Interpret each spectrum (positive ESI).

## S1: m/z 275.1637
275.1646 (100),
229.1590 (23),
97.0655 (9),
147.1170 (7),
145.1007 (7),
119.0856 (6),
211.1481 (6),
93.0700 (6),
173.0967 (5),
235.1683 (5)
The ion is C17H23O3+. Eluted at 379 s.
Peak formulas, by exact mass: 93.0700 = C7H9+; 97.0655 = C6H9O+; 119.0856 = C9H11+; 145.1007 = C11H13+; 147.1170 = C11H15+; 173.0967 = C12H13O+; 211.1481 = C16H19+ (loss of CH2O2 + H2O); 229.1590 = C16H21O+ (loss of CH2O2); 275.1646 = C17H23O3+ precursor

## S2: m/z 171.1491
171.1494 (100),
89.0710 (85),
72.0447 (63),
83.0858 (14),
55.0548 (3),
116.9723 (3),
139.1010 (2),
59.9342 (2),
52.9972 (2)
C9H19N2O+; most likely C9H18N2O as [M+H]+. No structure assigned. Eluted at 601 s.
Peak formulas, by exact mass: 72.0447 = C3H6NO+ (loss of C6H13N); 83.0858 = C6H11+ (loss of C3H8N2O); 89.0710 = C3H9N2O+ (loss of C6H10); 171.1494 = C9H19N2O+ precursor
Structure candidates for C9H18N2O [M+H]+, most likely first: 3-Cyclohexyl-1,1-dimethylurea, CN(C)C(=O)NC1CCCCC1 0.28; other 0.72

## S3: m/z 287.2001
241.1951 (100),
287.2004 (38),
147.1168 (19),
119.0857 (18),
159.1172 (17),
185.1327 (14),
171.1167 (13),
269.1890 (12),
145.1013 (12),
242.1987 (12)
The ion is C19H27O2+. Eluted at 352 s.
Peak formulas, by exact mass: 119.0857 = C9H11+; 145.1013 = C11H13+; 147.1168 = C11H15+; 159.1172 = C12H15+; 171.1167 = C13H15+; 185.1327 = C14H17+; 241.1951 = C18H25+ (loss of CH2O2); 287.2004 = C19H27O2+ precursor

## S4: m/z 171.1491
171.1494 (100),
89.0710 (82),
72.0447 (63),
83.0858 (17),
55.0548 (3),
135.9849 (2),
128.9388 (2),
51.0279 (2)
C9H19N2O+; most likely C9H18N2O as [M+H]+. No structure assigned. Eluted at 662 s.
Peak formulas, by exact mass: 55.0548 = C4H7+; 72.0447 = C3H6NO+ (loss of C6H13N); 83.0858 = C6H11+ (loss of C3H8N2O); 89.0710 = C3H9N2O+ (loss of C6H10); 171.1494 = C9H19N2O+ precursor
Structure candidates for C9H18N2O [M+H]+, most likely first: 3-Cyclohexyl-1,1-dimethylurea, CN(C)C(=O)NC1CCCCC1 0.28; other 0.72

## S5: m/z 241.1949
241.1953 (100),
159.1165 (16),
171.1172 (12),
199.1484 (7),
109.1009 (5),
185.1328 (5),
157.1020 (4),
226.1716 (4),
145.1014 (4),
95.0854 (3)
The ion is C18H25+. Eluted at 354 s.
Peak formulas, by exact mass: 95.0854 = C7H11+; 109.1009 = C8H13+; 145.1014 = C11H13+ (loss of C7H12); 157.1020 = C12H13+ (loss of C6H12); 159.1165 = C12H15+ (loss of C6H10); 171.1172 = C13H15+ (loss of C5H10); 185.1328 = C14H17+ (loss of C4H8); 199.1484 = C15H19+ (loss of C3H6); 226.1716 = C17H22+•; 241.1953 = C18H25+ precursor

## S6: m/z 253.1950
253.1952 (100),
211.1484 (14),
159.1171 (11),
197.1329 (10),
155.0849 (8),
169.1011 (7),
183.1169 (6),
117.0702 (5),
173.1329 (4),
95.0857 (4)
The ion is C19H25+. May be an in-source fragment. Eluted at 376 s.
Peak formulas, by exact mass: 95.0857 = C7H11+; 117.0702 = C9H9+; 155.0849 = C12H11+ (loss of C7H14); 159.1171 = C12H15+ (loss of C7H10); 169.1011 = C13H13+ (loss of C6H12); 173.1329 = C13H17+ (loss of C6H8); 183.1169 = C14H15+ (loss of C5H10); 197.1329 = C15H17+ (loss of C4H8); 211.1484 = C16H19+ (loss of C3H6); 253.1952 = C19H25+ precursor

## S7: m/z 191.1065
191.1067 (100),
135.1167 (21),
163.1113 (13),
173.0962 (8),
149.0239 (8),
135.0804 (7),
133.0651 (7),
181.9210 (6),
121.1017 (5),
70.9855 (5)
The ion is C12H15O2+. Eluted at 444 s.
Peak formulas, by exact mass: 121.1017 = C9H13+ (loss of C3H2O2); 133.0651 = C9H9O+ (loss of C3H6O); 135.0804 = C9H11O+ (loss of C3H4O); 135.1167 = C10H15+ (loss of C2O2); 163.1113 = C11H15O+ (loss of CO); 173.0962 = C12H13O+ (loss of H2O); 191.1067 = C12H15O2+ precursor

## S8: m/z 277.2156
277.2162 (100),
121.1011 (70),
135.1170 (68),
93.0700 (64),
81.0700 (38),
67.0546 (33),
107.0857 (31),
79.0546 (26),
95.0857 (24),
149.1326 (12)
The ion is C18H29O2+. Eluted at 373 s.
Peak formulas, by exact mass: 67.0546 = C5H7+; 79.0546 = C6H7+; 81.0700 = C6H9+; 93.0700 = C7H9+; 95.0857 = C7H11+; 107.0857 = C8H11+; 121.1011 = C9H13+; 135.1170 = C10H15+; 149.1326 = C11H17+; 277.2162 = C18H29O2+ precursor

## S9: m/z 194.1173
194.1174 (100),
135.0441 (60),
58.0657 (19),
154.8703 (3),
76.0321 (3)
C11H16NO2+; most likely C11H15NO2 as [M+H]+. No structure assigned. Eluted at 604 s.
Peak formulas, by exact mass: 58.0657 = C3H8N+; 135.0441 = C8H7O2+ (loss of C3H9N); 194.1174 = C11H16NO2+ precursor
Structure candidates for C11H15NO2 [M+H]+, most likely first: 1,3-Benzodioxolylbutanamine, CCC(N)Cc1ccc2c(c1)OCO2 0.24; 3-[[ethyl(methyl)amino]methyl]benzoic acid, CCN(C)Cc1cccc(C(=O)O)c1 0.06; CNC(C)Cc1cccc(C(=O)O)c1 (in silico) 0.03; other 0.67

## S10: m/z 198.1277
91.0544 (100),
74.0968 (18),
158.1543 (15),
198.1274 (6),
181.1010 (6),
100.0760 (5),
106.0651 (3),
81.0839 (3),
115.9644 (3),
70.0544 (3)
The ion is C14H16N+. Eluted at 631 s.
Peak formulas, by exact mass: 91.0544 = C7H7+; 181.1010 = C14H13+ (loss of NH3); 198.1274 = C14H16N+ precursor

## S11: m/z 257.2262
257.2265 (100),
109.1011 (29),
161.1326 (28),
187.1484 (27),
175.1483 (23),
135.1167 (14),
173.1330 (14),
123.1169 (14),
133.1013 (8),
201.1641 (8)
The ion is C19H29+. Eluted at 448 s.
Peak formulas, by exact mass: 109.1011 = C8H13+; 123.1169 = C9H15+; 133.1013 = C10H13+; 135.1167 = C10H15+; 161.1326 = C12H17+ (loss of C7H12); 173.1330 = C13H17+ (loss of C6H12); 175.1483 = C13H19+ (loss of C6H10); 187.1484 = C14H19+ (loss of C5H10); 201.1641 = C15H21+ (loss of C4H8); 257.2265 = C19H29+ precursor

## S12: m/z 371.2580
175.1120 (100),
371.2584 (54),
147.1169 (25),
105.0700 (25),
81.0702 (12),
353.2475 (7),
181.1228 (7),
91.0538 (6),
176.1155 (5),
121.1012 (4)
The ion is C24H35O3+. Eluted at 412 s.
Peak formulas, by exact mass: 81.0702 = C6H9+; 91.0538 = C7H7+; 105.0700 = C8H9+; 147.1169 = C11H15+; 175.1120 = C12H15O+; 181.1228 = C11H17O2+; 353.2475 = C24H33O2+ (loss of H2O); 371.2584 = C24H35O3+ precursor

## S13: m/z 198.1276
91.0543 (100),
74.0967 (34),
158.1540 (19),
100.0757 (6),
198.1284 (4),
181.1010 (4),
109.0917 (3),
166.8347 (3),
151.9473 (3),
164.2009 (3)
The ion is C14H16N+. Eluted at 672 s.
Peak formulas, by exact mass: 91.0543 = C7H7+; 181.1010 = C14H13+ (loss of NH3); 198.1284 = C14H16N+ precursor

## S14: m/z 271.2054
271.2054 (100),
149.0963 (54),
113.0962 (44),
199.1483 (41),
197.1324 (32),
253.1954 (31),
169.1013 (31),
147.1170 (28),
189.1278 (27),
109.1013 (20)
The ion is C19H27O+. Eluted at 310 s.
Peak formulas, by exact mass: 109.1013 = C8H13+; 113.0962 = C7H13O+; 147.1170 = C11H15+; 149.0963 = C10H13O+; 169.1013 = C13H13+; 189.1278 = C13H17O+ (loss of C6H10); 197.1324 = C15H17+ (loss of C4H10O); 199.1483 = C15H19+ (loss of C4H8O); 253.1954 = C19H25+ (loss of H2O); 271.2054 = C19H27O+ precursor

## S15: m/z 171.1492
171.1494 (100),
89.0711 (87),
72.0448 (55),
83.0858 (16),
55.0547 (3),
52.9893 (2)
C9H19N2O+; most likely C9H18N2O as [M+H]+. No structure assigned. Eluted at 632 s.
Peak formulas, by exact mass: 72.0448 = C3H6NO+ (loss of C6H13N); 83.0858 = C6H11+ (loss of C3H8N2O); 89.0711 = C3H9N2O+ (loss of C6H10); 171.1494 = C9H19N2O+ precursor
Structure candidates for C9H18N2O [M+H]+, most likely first: 3-Cyclohexyl-1,1-dimethylurea, CN(C)C(=O)NC1CCCCC1 0.28; other 0.72

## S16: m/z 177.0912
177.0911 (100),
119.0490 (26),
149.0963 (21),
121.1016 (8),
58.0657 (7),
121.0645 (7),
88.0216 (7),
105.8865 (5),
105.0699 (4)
The ion is C11H13O2+. Eluted at 425 s.
Peak formulas, by exact mass: 105.0699 = C8H9+ (loss of C3H4O2); 119.0490 = C8H7O+ (loss of C3H6O); 121.0645 = C8H9O+ (loss of C3H4O); 121.1016 = C9H13+ (loss of C2O2); 149.0963 = C10H13O+ (loss of CO); 177.0911 = C11H13O2+ precursor

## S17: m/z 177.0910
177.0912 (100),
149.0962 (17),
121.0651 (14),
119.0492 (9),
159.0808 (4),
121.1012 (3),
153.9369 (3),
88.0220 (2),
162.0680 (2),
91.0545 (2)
The ion is C11H13O2+. Eluted at 478 s.
Peak formulas, by exact mass: 91.0545 = C7H7+ (loss of C4H6O2); 119.0492 = C8H7O+ (loss of C3H6O); 121.0651 = C8H9O+ (loss of C3H4O); 121.1012 = C9H13+ (loss of C2O2); 149.0962 = C10H13O+ (loss of CO); 159.0808 = C11H11O+ (loss of H2O); 162.0680 = C10H10O2+•; 177.0912 = C11H13O2+ precursor

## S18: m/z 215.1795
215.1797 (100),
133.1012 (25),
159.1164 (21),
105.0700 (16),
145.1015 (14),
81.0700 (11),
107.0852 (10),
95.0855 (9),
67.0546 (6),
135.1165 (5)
The ion is C16H23+. Eluted at 338 s.
Peak formulas, by exact mass: 67.0546 = C5H7+; 81.0700 = C6H9+; 95.0855 = C7H11+; 105.0700 = C8H9+; 107.0852 = C8H11+; 133.1012 = C10H13+ (loss of C6H10); 135.1165 = C10H15+ (loss of C6H8); 145.1015 = C11H13+ (loss of C5H10); 159.1164 = C12H15+ (loss of C4H8); 215.1797 = C16H23+ precursor

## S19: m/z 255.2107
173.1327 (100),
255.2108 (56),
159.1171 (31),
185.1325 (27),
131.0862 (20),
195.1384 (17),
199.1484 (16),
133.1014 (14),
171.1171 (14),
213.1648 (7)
The ion is C19H27+. Eluted at 418 s.
Peak formulas, by exact mass: 131.0862 = C10H11+; 133.1014 = C10H13+; 159.1171 = C12H15+ (loss of C7H12); 171.1171 = C13H15+ (loss of C6H12); 173.1327 = C13H17+ (loss of C6H10); 185.1325 = C14H17+ (loss of C5H10); 199.1484 = C15H19+ (loss of C4H8); 213.1648 = C16H21+ (loss of C3H6); 255.2108 = C19H27+ precursor
Structure candidates, most likely first: 18-Norabieta-8,11,13-trien-4-ol, CC(C)c1ccc2c(c1)CCC1C(C)(O)CCCC21C as [M+H-H2O]+ 0.31; C=C1CCCC2(C)c3ccc(C(C)C)cc3CCC12 as [M+H]+ 0.17; CC1=CCC2(C)c3ccc(C(C)C)cc3CCC2C1 as [M+H]+ 0.04; other 0.48

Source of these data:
Source: Rattus norvegicus
Instrument: Q Exactive
Preparation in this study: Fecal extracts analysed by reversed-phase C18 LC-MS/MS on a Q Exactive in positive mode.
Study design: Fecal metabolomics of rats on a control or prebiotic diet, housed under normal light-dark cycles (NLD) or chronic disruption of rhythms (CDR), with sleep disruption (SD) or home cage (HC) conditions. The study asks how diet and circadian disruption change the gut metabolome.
This injection: setting: normal light-dark cycle; treatment: prebiotic diet; material: feces
Project: ONR Primary - Rat - fecal
Keywords: ONR, Stool, metabolomics, sleep, GNPS
Accession: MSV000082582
